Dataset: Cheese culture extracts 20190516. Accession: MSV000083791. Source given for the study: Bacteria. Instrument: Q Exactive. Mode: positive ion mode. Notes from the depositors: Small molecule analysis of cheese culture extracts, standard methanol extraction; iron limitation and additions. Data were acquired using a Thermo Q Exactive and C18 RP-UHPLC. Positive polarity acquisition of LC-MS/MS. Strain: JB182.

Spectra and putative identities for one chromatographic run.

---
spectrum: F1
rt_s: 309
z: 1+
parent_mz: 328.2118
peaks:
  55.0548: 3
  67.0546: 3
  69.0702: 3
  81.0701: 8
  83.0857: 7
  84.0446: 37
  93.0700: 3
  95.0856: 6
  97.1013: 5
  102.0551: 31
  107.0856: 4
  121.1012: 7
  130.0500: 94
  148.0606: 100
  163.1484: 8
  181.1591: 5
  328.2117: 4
The ion is C17H30NO5+. Class: Carboxylic acids and derivatives.
Fragment ions: 81.0701 = C6H9+ | 83.0857 = C6H11+ | 84.0446 = C4H6NO+ | 95.0856 = C7H11+ | 97.1013 = C7H13+ | 102.0551 = C4H8NO2+ | 107.0856 = C8H11+ | 121.1012 = C9H13+ | 130.0500 = C5H8NO3+ | 148.0606 = C5H10NO4+ | 163.1484 = C12H19+ | 181.1591 = C12H21O+ | 328.2117 = C17H30NO5+ (precursor)

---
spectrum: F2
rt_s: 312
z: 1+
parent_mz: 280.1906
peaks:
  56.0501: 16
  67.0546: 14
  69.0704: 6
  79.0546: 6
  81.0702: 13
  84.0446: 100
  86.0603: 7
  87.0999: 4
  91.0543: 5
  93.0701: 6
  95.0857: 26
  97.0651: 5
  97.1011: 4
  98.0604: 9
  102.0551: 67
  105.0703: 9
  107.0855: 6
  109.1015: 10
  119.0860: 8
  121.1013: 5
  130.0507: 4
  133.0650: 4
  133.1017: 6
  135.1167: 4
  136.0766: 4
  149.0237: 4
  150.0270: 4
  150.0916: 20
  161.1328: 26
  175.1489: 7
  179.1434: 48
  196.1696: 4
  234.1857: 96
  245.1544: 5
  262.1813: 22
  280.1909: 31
The ion is C16H26NO3+.
Fragment ions: 56.0501 = C3H6N+ | 67.0546 = C5H7+ | 69.0704 = C5H9+ | 79.0546 = C6H7+ | 81.0702 = C6H9+ | 84.0446 = C4H6NO+ | 86.0603 = C4H8NO+ | 91.0543 = C7H7+ | 93.0701 = C7H9+ | 95.0857 = C7H11+ | 97.0651 = C6H9O+ | 98.0604 = C5H8NO+ | 102.0551 = C4H8NO2+ | 105.0703 = C8H9+ | 107.0855 = C8H11+ | 109.1015 = C8H13+ | 119.0860 = C9H11+ | 121.1013 = C9H13+ | 130.0507 = C5H8NO3+ | 133.0650 = C9H9O+ | 133.1017 = C10H13+ | 135.1167 = C10H15+ | 136.0766 = C8H10NO+ | 149.0237 = C8H5O3+ | 150.0916 = C9H12NO+ | 161.1328 = C12H17+ | 175.1489 = C13H19+ | 179.1434 = C12H19O+ | 196.1696 = C12H22NO+ (C4H4O2 lost) | 234.1857 = C15H24NO+ (CH2O2 lost) | 245.1544 = C16H21O2+ (H2O + NH3 lost) | 262.1813 = C16H24NO2+ (H2O lost) | 280.1909 = C16H26NO3+ (precursor)

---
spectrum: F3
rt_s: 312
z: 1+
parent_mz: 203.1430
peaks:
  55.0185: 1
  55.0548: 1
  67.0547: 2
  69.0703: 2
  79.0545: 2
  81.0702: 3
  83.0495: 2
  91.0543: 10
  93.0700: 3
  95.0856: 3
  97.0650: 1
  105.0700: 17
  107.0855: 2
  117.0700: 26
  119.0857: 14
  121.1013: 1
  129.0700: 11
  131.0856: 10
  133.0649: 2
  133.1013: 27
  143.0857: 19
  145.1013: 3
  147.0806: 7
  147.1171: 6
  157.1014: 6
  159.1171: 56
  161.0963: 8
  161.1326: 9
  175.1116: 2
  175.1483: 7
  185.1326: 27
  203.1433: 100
The ion is C14H19O+.
Fragment ions: 81.0702 = C6H9+ | 91.0543 = C7H7+ | 93.0700 = C7H9+ | 95.0856 = C7H11+ | 105.0700 = C8H9+ (C6H10O lost) | 117.0700 = C9H9+ (C5H10O lost) | 119.0857 = C9H11+ (C5H8O lost) | 129.0700 = C10H9+ (C4H10O lost) | 131.0856 = C10H11+ (C4H8O lost) | 133.1013 = C10H13+ (C4H6O lost) | 143.0857 = C11H11+ (C3H8O lost) | 145.1013 = C11H13+ (C3H6O lost) | 147.0806 = C10H11O+ (C4H8 lost) | 147.1171 = C11H15+ (C3H4O lost) | 157.1014 = C12H13+ (C2H6O lost) | 159.1171 = C12H15+ (C2H4O lost) | 161.0963 = C11H13O+ (C3H6 lost) | 161.1326 = C12H17+ (C2H2O lost) | 175.1483 = C13H19+ (CO lost) | 185.1326 = C14H17+ (H2O lost) | 203.1433 = C14H19O+ (precursor)

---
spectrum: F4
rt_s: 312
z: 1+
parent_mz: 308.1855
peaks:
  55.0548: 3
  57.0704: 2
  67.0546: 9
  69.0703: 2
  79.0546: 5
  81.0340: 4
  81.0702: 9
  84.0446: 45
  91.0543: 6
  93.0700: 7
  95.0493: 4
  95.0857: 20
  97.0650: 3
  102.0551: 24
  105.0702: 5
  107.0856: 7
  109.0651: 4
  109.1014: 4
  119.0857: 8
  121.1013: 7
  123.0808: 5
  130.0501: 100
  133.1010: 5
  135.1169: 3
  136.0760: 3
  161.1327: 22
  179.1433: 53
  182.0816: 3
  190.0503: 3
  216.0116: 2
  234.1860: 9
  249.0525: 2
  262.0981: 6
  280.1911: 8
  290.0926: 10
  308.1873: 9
The ion is C17H26NO4+. Class: Carboxylic acids and derivatives.
Fragment ions: 67.0546 = C5H7+ | 79.0546 = C6H7+ | 81.0340 = C5H5O+ | 81.0702 = C6H9+ | 84.0446 = C4H6NO+ | 91.0543 = C7H7+ | 93.0700 = C7H9+ | 95.0493 = C6H7O+ | 95.0857 = C7H11+ | 102.0551 = C4H8NO2+ | 105.0702 = C8H9+ | 107.0856 = C8H11+ | 109.1014 = C8H13+ | 119.0857 = C9H11+ | 121.1013 = C9H13+ | 123.0808 = C8H11O+ | 130.0501 = C5H8NO3+ | 133.1010 = C10H13+ | 161.1327 = C12H17+ | 179.1433 = C12H19O+ | 234.1860 = C15H24NO+ (C2H2O3 lost) | 280.1911 = C16H26NO3+ (CO lost) | 308.1873 = C17H26NO4+ (precursor)

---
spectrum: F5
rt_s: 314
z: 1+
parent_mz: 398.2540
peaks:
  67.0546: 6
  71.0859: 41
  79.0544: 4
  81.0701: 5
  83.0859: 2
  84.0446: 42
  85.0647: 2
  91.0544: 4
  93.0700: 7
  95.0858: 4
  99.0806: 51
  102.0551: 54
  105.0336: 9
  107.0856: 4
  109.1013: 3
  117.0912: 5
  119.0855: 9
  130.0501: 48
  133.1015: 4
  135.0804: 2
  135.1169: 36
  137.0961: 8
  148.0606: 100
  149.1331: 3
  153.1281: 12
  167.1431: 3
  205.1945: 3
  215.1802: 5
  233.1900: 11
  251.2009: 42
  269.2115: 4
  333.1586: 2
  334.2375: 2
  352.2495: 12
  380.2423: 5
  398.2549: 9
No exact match. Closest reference: 3-hydroxylauroyl glutamic acid, CCCCCCCCCC(O)CC(=O)NC(CCC(=O)O)C(=O)O ([M+H-H2O]+ 328.2118), shifted by +70.0419 (+C4H6O). (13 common, 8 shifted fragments) That gives C21H36NO6+. The scaffold is a hypothesis.
Fragment ions: 67.0546 = C5H7+ | 71.0859 = C5H11+ | 79.0544 = C6H7+ | 81.0701 = C6H9+ | 83.0859 = C6H11+ | 84.0446 = C4H6NO+ | 85.0647 = C5H9O+ | 93.0700 = C7H9+ | 95.0858 = C7H11+ | 102.0551 = C4H8NO2+ | 107.0856 = C8H11+ | 109.1013 = C8H13+ | 130.0501 = C5H8NO3+ | 135.1169 = C10H15+ | 137.0961 = C9H13O+ | 148.0606 = C5H10NO4+ | 153.1281 = C10H17O+ | 167.1431 = C11H19O+ | 233.1900 = C16H25O+ | 251.2009 = C16H27O2+ | 352.2495 = C20H34NO4+ (CH2O2 lost) | 380.2423 = C21H34NO5+ (H2O lost) | 398.2549 = C21H36NO6+ (precursor)

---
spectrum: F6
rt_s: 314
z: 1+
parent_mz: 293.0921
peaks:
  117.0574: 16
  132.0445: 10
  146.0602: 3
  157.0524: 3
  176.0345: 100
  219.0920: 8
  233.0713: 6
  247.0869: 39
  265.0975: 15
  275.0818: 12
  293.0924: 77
C17H13N2O3+; most likely C17H12N2O3 as [M+H]+. No structure assigned. Class: Indoles and derivatives.
Fragment ions: 117.0574 = C8H7N+• | 132.0445 = C8H6NO+ | 176.0345 = C9H6NO3+ | 219.0920 = C15H11N2+ (C2H2O3 lost) | 233.0713 = C15H9N2O+ (C2H4O2 lost) | 247.0869 = C16H11N2O+ (CH2O2 lost) | 265.0975 = C16H13N2O2+ (CO lost) | 275.0818 = C17H11N2O2+ (H2O lost) | 293.0924 = C17H13N2O3+ (precursor)

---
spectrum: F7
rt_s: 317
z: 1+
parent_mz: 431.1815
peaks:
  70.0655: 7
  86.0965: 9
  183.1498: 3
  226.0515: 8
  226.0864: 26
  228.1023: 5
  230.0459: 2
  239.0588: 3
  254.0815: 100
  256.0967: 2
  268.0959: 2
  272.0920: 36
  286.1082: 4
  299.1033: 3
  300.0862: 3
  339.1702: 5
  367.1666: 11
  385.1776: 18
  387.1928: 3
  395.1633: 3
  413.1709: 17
C22H27N2O7+; most likely C22H26N2O7 as [M+H]+. No structure assigned. Class: Carboxylic acids and derivatives.
Fragment ions: 70.0655 = C4H8N+ | 86.0965 = C5H12N+ | 226.0864 = C14H12NO2+ | 228.1023 = C14H14NO2+ | 254.0815 = C15H12NO3+ | 272.0920 = C15H14NO4+ | 339.1702 = C20H23N2O3+ (C2H4O4 lost) | 367.1666 = C21H23N2O4+ (CH2O2 + H2O lost) | 385.1776 = C21H25N2O5+ (CH2O2 lost) | 413.1709 = C22H25N2O6+ (H2O lost)

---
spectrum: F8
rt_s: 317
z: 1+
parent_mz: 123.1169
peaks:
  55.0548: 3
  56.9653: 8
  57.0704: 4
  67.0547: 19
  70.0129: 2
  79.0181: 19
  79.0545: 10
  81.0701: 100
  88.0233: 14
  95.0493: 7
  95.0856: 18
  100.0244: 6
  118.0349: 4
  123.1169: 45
The ion is C9H15+.
Fragment ions: 57.0704 = C4H9+ (C5H6 lost) | 67.0547 = C5H7+ (C4H8 lost) | 79.0545 = C6H7+ (C3H8 lost) | 81.0701 = C6H9+ (C3H6 lost) | 95.0856 = C7H11+ (C2H4 lost) | 123.1169 = C9H15+ (precursor)

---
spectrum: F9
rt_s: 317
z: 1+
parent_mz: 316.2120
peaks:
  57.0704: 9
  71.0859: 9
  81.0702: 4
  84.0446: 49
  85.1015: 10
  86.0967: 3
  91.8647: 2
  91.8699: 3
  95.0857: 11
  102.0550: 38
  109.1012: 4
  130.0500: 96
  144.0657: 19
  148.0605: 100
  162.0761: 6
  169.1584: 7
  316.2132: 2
Level 2: Glu-C11:0 | C16H29NO5 | [M+H]+ | CCCCCCCCCCC(=O)NC(CCC(=O)O)C(=O)O Branching and double-bond position are not determined by this spectrum.
Fragment ions: 57.0704 = C4H9+ | 71.0859 = C5H11+ | 81.0702 = C6H9+ | 84.0446 = C4H6NO+ | 85.1015 = C6H13+ | 95.0857 = C7H11+ | 102.0550 = C4H8NO2+ | 109.1012 = C8H13+ | 130.0500 = C5H8NO3+ | 148.0605 = C5H10NO4+ | 169.1584 = C11H21O+ | 316.2132 = C16H30NO5+ (precursor)

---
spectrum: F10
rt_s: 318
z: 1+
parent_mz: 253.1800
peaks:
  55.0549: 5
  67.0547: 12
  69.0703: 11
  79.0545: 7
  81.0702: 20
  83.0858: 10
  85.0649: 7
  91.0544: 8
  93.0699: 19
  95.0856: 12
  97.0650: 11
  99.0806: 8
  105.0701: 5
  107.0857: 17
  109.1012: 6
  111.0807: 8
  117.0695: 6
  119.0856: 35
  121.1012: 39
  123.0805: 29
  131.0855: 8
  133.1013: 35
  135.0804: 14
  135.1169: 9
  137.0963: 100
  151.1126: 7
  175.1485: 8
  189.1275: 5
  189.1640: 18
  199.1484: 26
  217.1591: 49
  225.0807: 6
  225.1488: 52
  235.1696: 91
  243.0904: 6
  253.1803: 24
The ion is C15H25O3+.
Candidates for C15H24O3 [M+H]+, with the chance of each: 3-Methyl-5-propyl-2-furanheptanoic acid, CCCc1cc(C)c(CCCCCCC(=O)O)o1 0.25 | 9-(3,5-dimethylfuran-2-yl)-nonanoic acid, Cc1cc(C)c(CCCCCCCCC(=O)O)o1 0.03 | other 0.72
Fragment ions: 55.0549 = C4H7+ | 67.0547 = C5H7+ | 69.0703 = C5H9+ | 79.0545 = C6H7+ | 81.0702 = C6H9+ | 83.0858 = C6H11+ | 85.0649 = C5H9O+ | 91.0544 = C7H7+ | 93.0699 = C7H9+ | 95.0856 = C7H11+ | 97.0650 = C6H9O+ | 99.0806 = C6H11O+ | 105.0701 = C8H9+ | 107.0857 = C8H11+ | 109.1012 = C8H13+ | 111.0807 = C7H11O+ | 117.0695 = C9H9+ | 119.0856 = C9H11+ | 121.1012 = C9H13+ | 123.0805 = C8H11O+ | 131.0855 = C10H11+ | 133.1013 = C10H13+ | 135.0804 = C9H11O+ | 135.1169 = C10H15+ | 137.0963 = C9H13O+ | 151.1126 = C10H15O+ | 175.1485 = C13H19+ (C2H6O3 lost) | 189.1275 = C13H17O+ (C2H8O2 lost) | 189.1640 = C14H21+ (CH2O2 + H2O lost) | 199.1484 = C15H19+ (3 H2O lost) | 217.1591 = C15H21O+ (2 H2O lost) | 225.1488 = C13H21O3+ (C2H4 lost) | 235.1696 = C15H23O2+ (H2O lost) | 253.1803 = C15H25O3+ (precursor)

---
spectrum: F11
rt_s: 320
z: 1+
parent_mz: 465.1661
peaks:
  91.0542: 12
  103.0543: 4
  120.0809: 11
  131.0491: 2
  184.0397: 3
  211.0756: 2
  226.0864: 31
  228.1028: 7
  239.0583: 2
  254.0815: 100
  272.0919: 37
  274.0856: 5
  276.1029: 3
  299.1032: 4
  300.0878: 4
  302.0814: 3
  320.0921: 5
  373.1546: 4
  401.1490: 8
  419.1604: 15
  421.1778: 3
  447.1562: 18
C25H25N2O7+; most likely C25H24N2O7 as [M+H]+. No structure assigned. Class: Carboxylic acids and derivatives.
Fragment ions: 91.0542 = C7H7+ | 120.0809 = C8H10N+ | 226.0864 = C14H12NO2+ | 228.1028 = C14H14NO2+ | 254.0815 = C15H12NO3+ | 272.0919 = C15H14NO4+ | 274.0856 = C18H12NO2+ | 320.0921 = C19H14NO4+ | 373.1546 = C23H21N2O3+ (C2H4O4 lost) | 401.1490 = C24H21N2O4+ (CH2O2 + H2O lost) | 419.1604 = C24H23N2O5+ (CH2O2 lost) | 447.1562 = C25H23N2O6+ (H2O lost)

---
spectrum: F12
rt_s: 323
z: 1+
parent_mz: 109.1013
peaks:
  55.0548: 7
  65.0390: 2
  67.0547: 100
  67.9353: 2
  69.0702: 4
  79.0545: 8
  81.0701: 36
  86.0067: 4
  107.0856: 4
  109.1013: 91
The ion is C8H13+.
Fragment ions: 55.0548 = C4H7+ (C4H6 lost) | 67.0547 = C5H7+ (C3H6 lost) | 69.0702 = C5H9+ (C3H4 lost) | 79.0545 = C6H7+ (C2H6 lost) | 81.0701 = C6H9+ (C2H4 lost) | 109.1013 = C8H13+ (precursor)

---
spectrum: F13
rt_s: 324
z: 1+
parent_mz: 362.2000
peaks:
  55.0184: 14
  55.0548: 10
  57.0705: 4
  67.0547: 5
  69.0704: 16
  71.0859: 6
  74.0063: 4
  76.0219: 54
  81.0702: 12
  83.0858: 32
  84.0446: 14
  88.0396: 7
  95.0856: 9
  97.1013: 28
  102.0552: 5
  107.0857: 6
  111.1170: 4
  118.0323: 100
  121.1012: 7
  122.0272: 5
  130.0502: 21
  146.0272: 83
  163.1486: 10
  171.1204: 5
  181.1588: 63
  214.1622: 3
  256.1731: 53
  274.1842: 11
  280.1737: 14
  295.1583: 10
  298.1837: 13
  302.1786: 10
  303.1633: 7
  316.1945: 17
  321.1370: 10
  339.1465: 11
C17H32NO5S+; most likely C17H31NO5S as [M+H]+. No structure assigned.
Candidates for C17H31NO5S [M+H]+, with the chance of each: CCCCCCCCCC(CC(=O)O)SCC(NC(C)=O)C(=O)O (in silico) 0.11 | CCCCCCCCCC(O)CC(=O)SCC(NC(C)=O)C(=O)O (in silico) 0.07 | other 0.82
Fragment ions: 55.0184 = C3H3O+ | 55.0548 = C4H7+ | 67.0547 = C5H7+ | 69.0704 = C5H9+ | 71.0859 = C5H11+ | 76.0219 = C2H6NS+ | 81.0702 = C6H9+ | 83.0858 = C6H11+ | 84.0446 = C4H6NO+ | 88.0396 = C3H6NO2+ | 95.0856 = C7H11+ | 97.1013 = C7H13+ | 102.0552 = C4H8NO2+ | 107.0857 = C8H11+ | 111.1170 = C8H15+ | 118.0323 = C4H8NOS+ | 121.1012 = C9H13+ | 122.0272 = C3H8NO2S+ | 130.0502 = C5H8NO3+ | 146.0272 = C5H8NO2S+ | 163.1486 = C12H19+ | 171.1204 = C10H19S+ | 181.1588 = C12H21O+ | 256.1731 = C14H26NOS+ | 274.1842 = C14H28NO2S+ (C3H4O3 lost) | 280.1737 = C16H26NOS+ (CH6O4 lost) | 295.1583 = C13H27O5S+ (C4H5N lost) | 298.1837 = C16H28NO2S+ (CH2O2 + H2O lost) | 302.1786 = C15H28NO3S+ (C2H4O2 lost) | 303.1633 = C15H27O4S+ (C2H5NO lost) | 316.1945 = C16H30NO3S+ (CH2O2 lost)

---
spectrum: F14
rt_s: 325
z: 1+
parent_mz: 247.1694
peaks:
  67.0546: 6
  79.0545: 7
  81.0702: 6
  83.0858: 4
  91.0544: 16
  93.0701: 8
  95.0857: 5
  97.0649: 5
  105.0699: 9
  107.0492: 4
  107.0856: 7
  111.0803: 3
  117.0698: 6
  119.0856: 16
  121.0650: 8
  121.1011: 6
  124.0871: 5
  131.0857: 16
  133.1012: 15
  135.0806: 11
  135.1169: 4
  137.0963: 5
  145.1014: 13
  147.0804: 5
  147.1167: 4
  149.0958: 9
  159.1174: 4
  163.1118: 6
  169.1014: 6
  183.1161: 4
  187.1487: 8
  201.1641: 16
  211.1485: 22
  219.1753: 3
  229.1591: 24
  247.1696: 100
The ion is best explained as C16H23O2+.
Fragment ions: 67.0546 = C5H7+ | 79.0545 = C6H7+ | 81.0702 = C6H9+ | 83.0858 = C6H11+ | 91.0544 = C7H7+ | 93.0701 = C7H9+ | 95.0857 = C7H11+ | 97.0649 = C6H9O+ | 105.0699 = C8H9+ | 107.0492 = C7H7O+ | 107.0856 = C8H11+ | 111.0803 = C7H11O+ | 117.0698 = C9H9+ | 119.0856 = C9H11+ | 121.0650 = C8H9O+ | 121.1011 = C9H13+ | 131.0857 = C10H11+ | 133.1012 = C10H13+ | 135.0806 = C9H11O+ | 135.1169 = C10H15+ | 137.0963 = C9H13O+ | 145.1014 = C11H13+ | 147.0804 = C10H11O+ | 147.1167 = C11H15+ | 149.0958 = C10H13O+ (C6H10O lost) | 159.1174 = C12H15+ (C4H8O2 lost) | 163.1118 = C11H15O+ (C5H8O lost) | 169.1014 = C13H13+ (C3H10O2 lost) | 183.1161 = C14H15+ (C2H8O2 lost) | 187.1487 = C14H19+ (C2H4O2 lost) | 201.1641 = C15H21+ (CH2O2 lost) | 211.1485 = C16H19+ (2 H2O lost) | 219.1753 = C15H23O+ (CO lost) | 229.1591 = C16H21O+ (H2O lost) | 247.1696 = C16H23O2+ (precursor)

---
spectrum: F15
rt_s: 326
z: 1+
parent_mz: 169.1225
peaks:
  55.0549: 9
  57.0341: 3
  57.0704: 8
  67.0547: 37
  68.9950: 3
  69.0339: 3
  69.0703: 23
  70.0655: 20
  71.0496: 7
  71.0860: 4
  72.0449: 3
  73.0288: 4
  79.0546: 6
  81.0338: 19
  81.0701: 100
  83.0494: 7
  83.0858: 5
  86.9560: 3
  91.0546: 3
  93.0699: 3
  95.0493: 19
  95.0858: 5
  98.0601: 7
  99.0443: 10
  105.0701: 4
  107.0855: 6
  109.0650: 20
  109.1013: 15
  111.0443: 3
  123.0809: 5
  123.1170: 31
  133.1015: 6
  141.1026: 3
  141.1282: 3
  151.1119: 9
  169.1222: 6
Precursor ion composition C10H17O2+; no structure assigned.
Fragment ions: 55.0549 = C4H7+ | 57.0704 = C4H9+ | 67.0547 = C5H7+ | 69.0703 = C5H9+ | 71.0496 = C4H7O+ (C6H10O lost) | 79.0546 = C6H7+ (C4H10O2 lost) | 81.0338 = C5H5O+ (C5H12O lost) | 81.0701 = C6H9+ (C4H8O2 lost) | 83.0494 = C5H7O+ (C5H10O lost) | 83.0858 = C6H11+ (C4H6O2 lost) | 95.0493 = C6H7O+ (C4H10O lost) | 95.0858 = C7H11+ (C3H6O2 lost) | 99.0443 = C5H7O2+ (C5H10 lost) | 105.0701 = C8H9+ (C2H8O2 lost) | 107.0855 = C8H11+ (C2H6O2 lost) | 109.0650 = C7H9O+ (C3H8O lost) | 109.1013 = C8H13+ (C2H4O2 lost) | 123.0809 = C8H11O+ (C2H6O lost) | 123.1170 = C9H15+ (CH2O2 lost) | 133.1015 = C10H13+ (2 H2O lost) | 151.1119 = C10H15O+ (H2O lost) | 169.1222 = C10H17O2+ (precursor)

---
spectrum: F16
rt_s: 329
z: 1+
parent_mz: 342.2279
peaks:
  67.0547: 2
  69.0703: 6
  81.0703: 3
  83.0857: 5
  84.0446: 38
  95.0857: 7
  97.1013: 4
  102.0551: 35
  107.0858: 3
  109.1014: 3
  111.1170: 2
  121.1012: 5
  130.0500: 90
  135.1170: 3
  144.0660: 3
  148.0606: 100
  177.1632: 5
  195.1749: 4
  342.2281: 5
The ion is C18H32NO5+. Class: Carboxylic acids and derivatives.
Fragment ions: 69.0703 = C5H9+ | 83.0857 = C6H11+ | 84.0446 = C4H6NO+ | 95.0857 = C7H11+ | 97.1013 = C7H13+ | 102.0551 = C4H8NO2+ | 121.1012 = C9H13+ | 130.0500 = C5H8NO3+ | 148.0606 = C5H10NO4+ | 177.1632 = C13H21+ | 195.1749 = C13H23O+ | 342.2281 = C18H32NO5+ (precursor)

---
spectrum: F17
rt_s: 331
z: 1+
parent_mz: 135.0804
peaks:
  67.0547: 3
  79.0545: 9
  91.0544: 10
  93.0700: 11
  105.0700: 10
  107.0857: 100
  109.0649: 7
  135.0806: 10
The ion is C9H11O+. Class: Benzene and substituted derivatives.
Fragment ions: 79.0545 = C6H7+ (C3H4O lost) | 91.0544 = C7H7+ (C2H4O lost) | 93.0700 = C7H9+ (C2H2O lost) | 105.0700 = C8H9+ (CH2O lost) | 107.0857 = C8H11+ (CO lost) | 109.0649 = C7H9O+ (C2H2 lost) | 135.0806 = C9H11O+ (precursor)

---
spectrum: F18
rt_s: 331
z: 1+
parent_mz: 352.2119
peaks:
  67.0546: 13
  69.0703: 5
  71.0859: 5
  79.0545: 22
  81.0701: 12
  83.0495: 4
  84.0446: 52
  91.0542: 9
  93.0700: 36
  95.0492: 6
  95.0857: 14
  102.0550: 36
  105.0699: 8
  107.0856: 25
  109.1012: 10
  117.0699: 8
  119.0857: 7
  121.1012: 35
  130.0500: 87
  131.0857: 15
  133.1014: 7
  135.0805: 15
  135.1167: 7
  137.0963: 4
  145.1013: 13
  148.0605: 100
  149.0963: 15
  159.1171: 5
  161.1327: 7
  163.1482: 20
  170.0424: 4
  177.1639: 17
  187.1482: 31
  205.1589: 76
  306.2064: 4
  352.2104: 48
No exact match. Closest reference: FA 16:3 amide of glutamic acid ([M+H]+ 380.2431), shifted by -28.0313 (-C2H4). 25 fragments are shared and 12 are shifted. That gives C19H29NO5 ([M+H]+). Most simply C2H4 fewer (chain two carbons shorter), position undetermined.
Fragment ions: 67.0546 = C5H7+ | 69.0703 = C5H9+ | 71.0859 = C5H11+ | 79.0545 = C6H7+ | 81.0701 = C6H9+ | 84.0446 = C4H6NO+ | 91.0542 = C7H7+ | 93.0700 = C7H9+ | 95.0492 = C6H7O+ | 95.0857 = C7H11+ | 102.0550 = C4H8NO2+ | 105.0699 = C8H9+ | 107.0856 = C8H11+ | 109.1012 = C8H13+ | 117.0699 = C9H9+ | 119.0857 = C9H11+ | 121.1012 = C9H13+ | 130.0500 = C5H8NO3+ | 131.0857 = C10H11+ | 133.1014 = C10H13+ | 135.0805 = C9H11O+ | 135.1167 = C10H15+ | 137.0963 = C9H13O+ | 145.1013 = C11H13+ | 148.0605 = C5H10NO4+ | 149.0963 = C10H13O+ | 159.1171 = C12H15+ | 161.1327 = C12H17+ | 163.1482 = C12H19+ | 177.1639 = C13H21+ | 187.1482 = C14H19+ | 205.1589 = C14H21O+ | 306.2064 = C18H28NO3+ (CH2O2 lost) | 352.2104 = C19H30NO5+ (precursor)
